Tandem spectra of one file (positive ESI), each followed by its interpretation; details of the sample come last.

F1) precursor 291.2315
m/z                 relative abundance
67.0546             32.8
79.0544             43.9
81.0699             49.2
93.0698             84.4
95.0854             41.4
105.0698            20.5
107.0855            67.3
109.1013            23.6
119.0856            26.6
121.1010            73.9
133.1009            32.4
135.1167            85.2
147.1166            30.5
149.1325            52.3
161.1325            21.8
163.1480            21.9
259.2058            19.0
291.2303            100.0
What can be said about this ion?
The ion is C19H31O2+. (p = 1.00). Retention 419 s.
Fragment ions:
  67.0546 = C5H7+
  79.0544 = C6H7+
  81.0699 = C6H9+
  93.0698 = C7H9+ (C12H22O2 lost)
  95.0854 = C7H11+ (C12H20O2 lost)
  105.0698 = C8H9+ (C11H22O2 lost)
  107.0855 = C8H11+ (C11H20O2 lost)
  109.1013 = C8H13+ (C11H18O2 lost)
  119.0856 = C9H11+ (C10H20O2 lost)
  121.1010 = C9H13+ (C10H18O2 lost)
  133.1009 = C10H13+ (C9H18O2 lost)
  135.1167 = C10H15+ (C9H16O2 lost)
  147.1166 = C11H15+ (C8H16O2 lost)
  149.1325 = C11H17+ (C8H14O2 lost)
  161.1325 = C12H17+ (C7H14O2 lost)
  163.1480 = C12H19+ (C7H12O2 lost)
  259.2058 = C18H27O+ (CH4O lost)
  291.2303 = C19H31O2+ precursor

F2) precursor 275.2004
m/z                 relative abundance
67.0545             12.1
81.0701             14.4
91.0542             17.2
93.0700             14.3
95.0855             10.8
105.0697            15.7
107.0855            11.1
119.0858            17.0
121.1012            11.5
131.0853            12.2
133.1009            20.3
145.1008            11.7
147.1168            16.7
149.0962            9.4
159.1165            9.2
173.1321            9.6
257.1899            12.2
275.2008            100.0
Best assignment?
The ion is C18H27O2+. (p = 1.00). Retention 422 s.
Fragment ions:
  67.0545 = C5H7+
  81.0701 = C6H9+ (C12H18O2 lost)
  91.0542 = C7H7+ (C11H20O2 lost)
  93.0700 = C7H9+ (C11H18O2 lost)
  95.0855 = C7H11+ (C11H16O2 lost)
  105.0697 = C8H9+ (C10H18O2 lost)
  107.0855 = C8H11+ (C10H16O2 lost)
  119.0858 = C9H11+ (C9H16O2 lost)
  121.1012 = C9H13+ (C9H14O2 lost)
  131.0853 = C10H11+ (C8H16O2 lost)
  133.1009 = C10H13+ (C8H14O2 lost)
  145.1008 = C11H13+ (C7H14O2 lost)
  147.1168 = C11H15+ (C7H12O2 lost)
  149.0962 = C10H13O+ (C8H14O lost)
  159.1165 = C12H15+ (C6H12O2 lost)
  173.1321 = C13H17+ (C5H10O2 lost)
  257.1899 = C18H25O+ (H2O lost)
  275.2008 = C18H27O2+ precursor

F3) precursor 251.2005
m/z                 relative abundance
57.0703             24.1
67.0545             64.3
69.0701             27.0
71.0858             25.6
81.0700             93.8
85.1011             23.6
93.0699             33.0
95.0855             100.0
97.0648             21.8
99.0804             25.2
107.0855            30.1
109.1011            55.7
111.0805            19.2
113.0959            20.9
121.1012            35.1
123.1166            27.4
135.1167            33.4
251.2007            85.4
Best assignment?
The ion is C16H27O2+. (p = 1.00). Retention 428 s.
Fragment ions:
  57.0703 = C4H9+ (C12H18O2 lost)
  67.0545 = C5H7+ (C11H20O2 lost)
  69.0701 = C5H9+ (C11H18O2 lost)
  71.0858 = C5H11+ (C11H16O2 lost)
  81.0700 = C6H9+ (C10H18O2 lost)
  85.1011 = C6H13+ (C10H14O2 lost)
  93.0699 = C7H9+ (C9H18O2 lost)
  95.0855 = C7H11+ (C9H16O2 lost)
  97.0648 = C6H9O+ (C10H18O lost)
  99.0804 = C6H11O+ (C10H16O lost)
  107.0855 = C8H11+ (C8H16O2 lost)
  109.1011 = C8H13+ (C8H14O2 lost)
  111.0805 = C7H11O+ (C9H16O lost)
  113.0959 = C7H13O+ (C9H14O lost)
  121.1012 = C9H13+ (C7H14O2 lost)
  123.1166 = C9H15+ (C7H12O2 lost)
  135.1167 = C10H15+ (C6H12O2 lost)
  251.2007 = C16H27O2+ precursor

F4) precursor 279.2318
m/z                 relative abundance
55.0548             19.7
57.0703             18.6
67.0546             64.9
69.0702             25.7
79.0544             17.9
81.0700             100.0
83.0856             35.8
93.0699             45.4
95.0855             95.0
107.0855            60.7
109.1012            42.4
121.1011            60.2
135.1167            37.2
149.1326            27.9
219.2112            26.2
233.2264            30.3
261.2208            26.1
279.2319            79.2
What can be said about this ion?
The ion is C18H31O2+. (p = 1.00). Retention 430 s.
Fragment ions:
  55.0548 = C4H7+
  57.0703 = C4H9+
  67.0546 = C5H7+
  69.0702 = C5H9+
  79.0544 = C6H7+
  81.0700 = C6H9+ (C12H22O2 lost)
  83.0856 = C6H11+ (C12H20O2 lost)
  93.0699 = C7H9+ (C11H22O2 lost)
  95.0855 = C7H11+ (C11H20O2 lost)
  107.0855 = C8H11+ (C10H20O2 lost)
  109.1012 = C8H13+ (C10H18O2 lost)
  121.1011 = C9H13+ (C9H18O2 lost)
  135.1167 = C10H15+ (C8H16O2 lost)
  149.1326 = C11H17+ (C7H14O2 lost)
  219.2112 = C16H27+ (C2H4O2 lost)
  233.2264 = C17H29+ (CH2O2 lost)
  261.2208 = C18H29O+ (H2O lost)
  279.2319 = C18H31O2+ precursor

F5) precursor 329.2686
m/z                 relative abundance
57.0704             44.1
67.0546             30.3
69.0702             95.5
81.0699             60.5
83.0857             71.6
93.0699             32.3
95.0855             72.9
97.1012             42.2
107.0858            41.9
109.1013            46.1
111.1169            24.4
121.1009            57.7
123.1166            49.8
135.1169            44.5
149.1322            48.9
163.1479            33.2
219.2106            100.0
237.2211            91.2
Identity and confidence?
Ion C19H37O4+, likely [M+H]+ of C19H36O4; structure open. (p = 0.77). Retention 433 s.
Fragment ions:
  57.0704 = C4H9+
  67.0546 = C5H7+
  69.0702 = C5H9+
  81.0699 = C6H9+
  83.0857 = C6H11+
  93.0699 = C7H9+
  95.0855 = C7H11+
  97.1012 = C7H13+
  107.0858 = C8H11+
  109.1013 = C8H13+
  111.1169 = C8H15+
  121.1009 = C9H13+
  123.1166 = C9H15+
  135.1169 = C10H15+ (C9H22O4 lost)
  149.1322 = C11H17+ (C8H20O4 lost)
  163.1479 = C12H19+ (C7H18O4 lost)
  219.2106 = C16H27+ (C3H10O4 lost)
  237.2211 = C16H29O+ (C3H8O3 lost)

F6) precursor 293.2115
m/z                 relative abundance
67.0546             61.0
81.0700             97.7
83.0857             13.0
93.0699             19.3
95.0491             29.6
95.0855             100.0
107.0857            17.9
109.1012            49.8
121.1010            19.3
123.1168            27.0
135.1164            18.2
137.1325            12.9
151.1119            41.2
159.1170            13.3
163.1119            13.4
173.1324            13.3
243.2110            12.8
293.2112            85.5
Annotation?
The ion is C18H29O3+. (p = 1.00). Retention 443 s.
Fragment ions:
  67.0546 = C5H7+
  81.0700 = C6H9+
  83.0857 = C6H11+
  93.0699 = C7H9+
  95.0491 = C6H7O+ (C12H22O2 lost)
  95.0855 = C7H11+ (C11H18O3 lost)
  107.0857 = C8H11+ (C10H18O3 lost)
  109.1012 = C8H13+ (C10H16O3 lost)
  121.1010 = C9H13+ (C9H16O3 lost)
  123.1168 = C9H15+ (C9H14O3 lost)
  135.1164 = C10H15+ (C8H14O3 lost)
  137.1325 = C10H17+ (C8H12O3 lost)
  151.1119 = C10H15O+ (C8H14O2 lost)
  159.1170 = C12H15+ (C6H14O3 lost)
  163.1119 = C11H15O+ (C7H14O2 lost)
  173.1324 = C13H17+ (C5H12O3 lost)
  293.2112 = C18H29O3+ precursor

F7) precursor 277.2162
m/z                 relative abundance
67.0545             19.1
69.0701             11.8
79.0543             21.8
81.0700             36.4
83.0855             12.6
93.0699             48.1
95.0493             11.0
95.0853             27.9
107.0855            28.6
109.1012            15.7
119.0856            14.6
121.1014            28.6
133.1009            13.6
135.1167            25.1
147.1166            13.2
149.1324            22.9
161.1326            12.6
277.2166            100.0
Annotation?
The ion is C18H29O2+. (p = 1.00). Retention 445 s.
Fragment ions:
  67.0545 = C5H7+
  69.0701 = C5H9+
  79.0543 = C6H7+ (C12H22O2 lost)
  81.0700 = C6H9+ (C12H20O2 lost)
  83.0855 = C6H11+ (C12H18O2 lost)
  93.0699 = C7H9+ (C11H20O2 lost)
  95.0493 = C6H7O+ (C12H22O lost)
  95.0853 = C7H11+ (C11H18O2 lost)
  107.0855 = C8H11+ (C10H18O2 lost)
  109.1012 = C8H13+ (C10H16O2 lost)
  119.0856 = C9H11+ (C9H18O2 lost)
  121.1014 = C9H13+ (C9H16O2 lost)
  133.1009 = C10H13+ (C8H16O2 lost)
  135.1167 = C10H15+ (C8H14O2 lost)
  147.1166 = C11H15+ (C7H14O2 lost)
  149.1324 = C11H17+ (C7H12O2 lost)
  161.1326 = C12H17+ (C6H12O2 lost)
  277.2166 = C18H29O2+ precursor

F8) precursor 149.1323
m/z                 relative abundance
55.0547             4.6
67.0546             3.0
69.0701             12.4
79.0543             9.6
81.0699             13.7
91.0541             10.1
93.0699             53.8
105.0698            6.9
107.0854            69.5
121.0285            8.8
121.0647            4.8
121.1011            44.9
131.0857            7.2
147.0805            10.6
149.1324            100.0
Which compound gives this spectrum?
The ion is C11H17+. (p = 1.00). Retention 455 s.
Fragment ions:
  55.0547 = C4H7+ (C7H10 lost)
  67.0546 = C5H7+ (C6H10 lost)
  69.0701 = C5H9+ (C6H8 lost)
  79.0543 = C6H7+ (C5H10 lost)
  81.0699 = C6H9+ (C5H8 lost)
  91.0541 = C7H7+ (C4H10 lost)
  93.0699 = C7H9+ (C4H8 lost)
  105.0698 = C8H9+ (C3H8 lost)
  107.0854 = C8H11+ (C3H6 lost)
  121.1011 = C9H13+ (C2H4 lost)
  149.1324 = C11H17+ precursor

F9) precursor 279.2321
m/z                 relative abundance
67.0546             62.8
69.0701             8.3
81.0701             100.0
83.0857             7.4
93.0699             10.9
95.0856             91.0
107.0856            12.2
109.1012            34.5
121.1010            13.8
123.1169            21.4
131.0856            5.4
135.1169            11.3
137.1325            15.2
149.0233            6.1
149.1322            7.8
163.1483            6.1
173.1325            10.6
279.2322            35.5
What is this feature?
The ion is C18H31O2+. (p = 1.00). Retention 462 s.
Fragment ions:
  67.0546 = C5H7+
  69.0701 = C5H9+
  81.0701 = C6H9+ (C12H22O2 lost)
  83.0857 = C6H11+ (C12H20O2 lost)
  93.0699 = C7H9+ (C11H22O2 lost)
  95.0856 = C7H11+ (C11H20O2 lost)
  107.0856 = C8H11+ (C10H20O2 lost)
  109.1012 = C8H13+ (C10H18O2 lost)
  121.1010 = C9H13+ (C9H18O2 lost)
  123.1169 = C9H15+ (C9H16O2 lost)
  131.0856 = C10H11+ (C8H20O2 lost)
  135.1169 = C10H15+ (C8H16O2 lost)
  137.1325 = C10H17+ (C8H14O2 lost)
  149.1322 = C11H17+ (C7H14O2 lost)
  163.1483 = C12H19+ (C6H12O2 lost)
  279.2322 = C18H31O2+ precursor

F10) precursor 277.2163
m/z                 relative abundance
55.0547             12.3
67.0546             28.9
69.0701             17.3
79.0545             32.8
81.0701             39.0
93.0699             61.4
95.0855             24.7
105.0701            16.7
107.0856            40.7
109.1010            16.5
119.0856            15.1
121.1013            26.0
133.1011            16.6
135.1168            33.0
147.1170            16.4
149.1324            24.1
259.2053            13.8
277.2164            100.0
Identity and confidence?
The ion is C18H29O2+. (p = 1.00). Retention 468 s.
Fragment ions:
  55.0547 = C4H7+
  67.0546 = C5H7+
  69.0701 = C5H9+
  79.0545 = C6H7+ (C12H22O2 lost)
  81.0701 = C6H9+ (C12H20O2 lost)
  93.0699 = C7H9+ (C11H20O2 lost)
  95.0855 = C7H11+ (C11H18O2 lost)
  105.0701 = C8H9+ (C10H20O2 lost)
  107.0856 = C8H11+ (C10H18O2 lost)
  109.1010 = C8H13+ (C10H16O2 lost)
  119.0856 = C9H11+ (C9H18O2 lost)
  121.1013 = C9H13+ (C9H16O2 lost)
  133.1011 = C10H13+ (C8H16O2 lost)
  135.1168 = C10H15+ (C8H14O2 lost)
  147.1170 = C11H15+ (C7H14O2 lost)
  149.1324 = C11H17+ (C7H12O2 lost)
  259.2053 = C18H27O+ (H2O lost)
  277.2164 = C18H29O2+ precursor

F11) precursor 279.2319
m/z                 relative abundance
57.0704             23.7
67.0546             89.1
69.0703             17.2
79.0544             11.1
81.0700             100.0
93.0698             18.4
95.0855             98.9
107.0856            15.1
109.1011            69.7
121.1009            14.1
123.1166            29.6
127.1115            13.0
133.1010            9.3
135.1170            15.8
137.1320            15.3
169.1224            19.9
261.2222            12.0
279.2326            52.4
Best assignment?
The ion is C18H31O2+. (p = 1.00). Retention 485 s.
Fragment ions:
  57.0704 = C4H9+
  67.0546 = C5H7+
  69.0703 = C5H9+
  79.0544 = C6H7+
  81.0700 = C6H9+ (C12H22O2 lost)
  93.0698 = C7H9+ (C11H22O2 lost)
  95.0855 = C7H11+ (C11H20O2 lost)
  107.0856 = C8H11+ (C10H20O2 lost)
  109.1011 = C8H13+ (C10H18O2 lost)
  121.1009 = C9H13+ (C9H18O2 lost)
  123.1166 = C9H15+ (C9H16O2 lost)
  127.1115 = C8H15O+ (C10H16O lost)
  133.1010 = C10H13+ (C8H18O2 lost)
  135.1170 = C10H15+ (C8H16O2 lost)
  137.1320 = C10H17+ (C8H14O2 lost)
  169.1224 = C10H17O2+ (C8H14 lost)
  261.2222 = C18H29O+ (H2O lost)
  279.2326 = C18H31O2+ precursor

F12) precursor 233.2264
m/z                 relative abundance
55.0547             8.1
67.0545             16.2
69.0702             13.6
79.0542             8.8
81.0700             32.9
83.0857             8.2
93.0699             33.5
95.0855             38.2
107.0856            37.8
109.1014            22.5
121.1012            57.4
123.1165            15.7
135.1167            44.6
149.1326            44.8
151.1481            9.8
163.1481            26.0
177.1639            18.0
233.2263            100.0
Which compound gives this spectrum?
The ion is C17H29+. (p = 1.00). Retention 489 s.
Fragment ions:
  55.0547 = C4H7+ (C13H22 lost)
  67.0545 = C5H7+ (C12H22 lost)
  69.0702 = C5H9+ (C12H20 lost)
  79.0542 = C6H7+ (C11H22 lost)
  81.0700 = C6H9+ (C11H20 lost)
  83.0857 = C6H11+ (C11H18 lost)
  93.0699 = C7H9+ (C10H20 lost)
  95.0855 = C7H11+ (C10H18 lost)
  107.0856 = C8H11+ (C9H18 lost)
  109.1014 = C8H13+ (C9H16 lost)
  121.1012 = C9H13+ (C8H16 lost)
  123.1165 = C9H15+ (C8H14 lost)
  135.1167 = C10H15+ (C7H14 lost)
  149.1326 = C11H17+ (C6H12 lost)
  151.1481 = C11H19+ (C6H10 lost)
  163.1481 = C12H19+ (C5H10 lost)
  177.1639 = C13H21+ (C4H8 lost)
  233.2263 = C17H29+ precursor

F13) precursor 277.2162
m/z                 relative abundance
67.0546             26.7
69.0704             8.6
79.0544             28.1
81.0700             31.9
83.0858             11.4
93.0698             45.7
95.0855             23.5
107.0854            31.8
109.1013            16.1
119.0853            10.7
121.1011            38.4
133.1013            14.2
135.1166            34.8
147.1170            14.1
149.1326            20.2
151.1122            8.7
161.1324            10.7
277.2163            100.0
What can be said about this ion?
The ion is C18H29O2+. (p = 1.00). Retention 491 s.
Fragment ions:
  67.0546 = C5H7+
  69.0704 = C5H9+
  79.0544 = C6H7+ (C12H22O2 lost)
  81.0700 = C6H9+ (C12H20O2 lost)
  83.0858 = C6H11+ (C12H18O2 lost)
  93.0698 = C7H9+ (C11H20O2 lost)
  95.0855 = C7H11+ (C11H18O2 lost)
  107.0854 = C8H11+ (C10H18O2 lost)
  109.1013 = C8H13+ (C10H16O2 lost)
  119.0853 = C9H11+ (C9H18O2 lost)
  121.1011 = C9H13+ (C9H16O2 lost)
  133.1013 = C10H13+ (C8H16O2 lost)
  135.1166 = C10H15+ (C8H14O2 lost)
  147.1170 = C11H15+ (C7H14O2 lost)
  149.1326 = C11H17+ (C7H12O2 lost)
  151.1122 = C10H15O+ (C8H14O lost)
  161.1324 = C12H17+ (C6H12O2 lost)
  277.2163 = C18H29O2+ precursor

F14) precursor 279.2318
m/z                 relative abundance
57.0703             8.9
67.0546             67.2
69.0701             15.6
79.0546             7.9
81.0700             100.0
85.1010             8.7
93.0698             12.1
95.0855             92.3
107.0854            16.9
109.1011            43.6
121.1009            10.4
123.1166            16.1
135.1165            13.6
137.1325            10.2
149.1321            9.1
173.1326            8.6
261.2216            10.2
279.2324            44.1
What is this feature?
The ion is C18H31O2+. (p = 1.00). Retention 508 s.
Fragment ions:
  57.0703 = C4H9+
  67.0546 = C5H7+
  69.0701 = C5H9+
  79.0546 = C6H7+
  81.0700 = C6H9+ (C12H22O2 lost)
  85.1010 = C6H13+ (C12H18O2 lost)
  93.0698 = C7H9+ (C11H22O2 lost)
  95.0855 = C7H11+ (C11H20O2 lost)
  107.0854 = C8H11+ (C10H20O2 lost)
  109.1011 = C8H13+ (C10H18O2 lost)
  121.1009 = C9H13+ (C9H18O2 lost)
  123.1166 = C9H15+ (C9H16O2 lost)
  135.1165 = C10H15+ (C8H16O2 lost)
  137.1325 = C10H17+ (C8H14O2 lost)
  149.1321 = C11H17+ (C7H14O2 lost)
  261.2216 = C18H29O+ (H2O lost)
  279.2324 = C18H31O2+ precursor

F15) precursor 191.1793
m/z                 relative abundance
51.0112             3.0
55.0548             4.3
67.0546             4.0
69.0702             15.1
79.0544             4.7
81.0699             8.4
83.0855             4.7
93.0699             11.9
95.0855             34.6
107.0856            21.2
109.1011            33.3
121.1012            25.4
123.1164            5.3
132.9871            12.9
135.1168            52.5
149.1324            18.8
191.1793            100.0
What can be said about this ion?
The ion is C14H23+. (p = 1.00). Retention 537 s.
Fragment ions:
  55.0548 = C4H7+ (C10H16 lost)
  67.0546 = C5H7+ (C9H16 lost)
  69.0702 = C5H9+ (C9H14 lost)
  79.0544 = C6H7+ (C8H16 lost)
  81.0699 = C6H9+ (C8H14 lost)
  83.0855 = C6H11+ (C8H12 lost)
  93.0699 = C7H9+ (C7H14 lost)
  95.0855 = C7H11+ (C7H12 lost)
  107.0856 = C8H11+ (C6H12 lost)
  109.1011 = C8H13+ (C6H10 lost)
  121.1012 = C9H13+ (C5H10 lost)
  123.1164 = C9H15+ (C5H8 lost)
  135.1168 = C10H15+ (C4H8 lost)
  149.1324 = C11H17+ (C3H6 lost)
  191.1793 = C14H23+ precursor

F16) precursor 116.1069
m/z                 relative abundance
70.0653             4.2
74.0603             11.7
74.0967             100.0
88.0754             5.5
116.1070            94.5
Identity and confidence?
The ion is C6H14NO+. Class: Carboxylic acids and derivatives. (p = 1.00). Retention 548 s.
Fragment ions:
  70.0653 = C4H8N+ (C2H6O lost)
  74.0603 = C3H8NO+ (C3H6 lost)
  74.0967 = C4H12N+ (C2H2O lost)
  88.0754 = C4H10NO+ (C2H4 lost)
  116.1070 = C6H14NO+ precursor

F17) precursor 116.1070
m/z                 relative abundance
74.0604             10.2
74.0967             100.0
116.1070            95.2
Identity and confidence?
The ion is C6H14NO+. Class: Carboxylic acids and derivatives. (p = 1.00). Retention 575 s.
Fragment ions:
  74.0604 = C3H8NO+ (C3H6 lost)
  74.0967 = C4H12N+ (C2H2O lost)
  116.1070 = C6H14NO+ precursor

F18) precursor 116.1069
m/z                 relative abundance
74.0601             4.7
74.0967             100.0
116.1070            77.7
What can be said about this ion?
The ion is C6H14NO+. (p = 1.00). Retention 703 s.
Fragment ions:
  74.0601 = C3H8NO+ (C3H6 lost)
  74.0967 = C4H12N+ (C2H2O lost)
  116.1070 = C6H14NO+ precursor

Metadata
Source given for the study: environmental samples
Instrument: Q Exactive
Method: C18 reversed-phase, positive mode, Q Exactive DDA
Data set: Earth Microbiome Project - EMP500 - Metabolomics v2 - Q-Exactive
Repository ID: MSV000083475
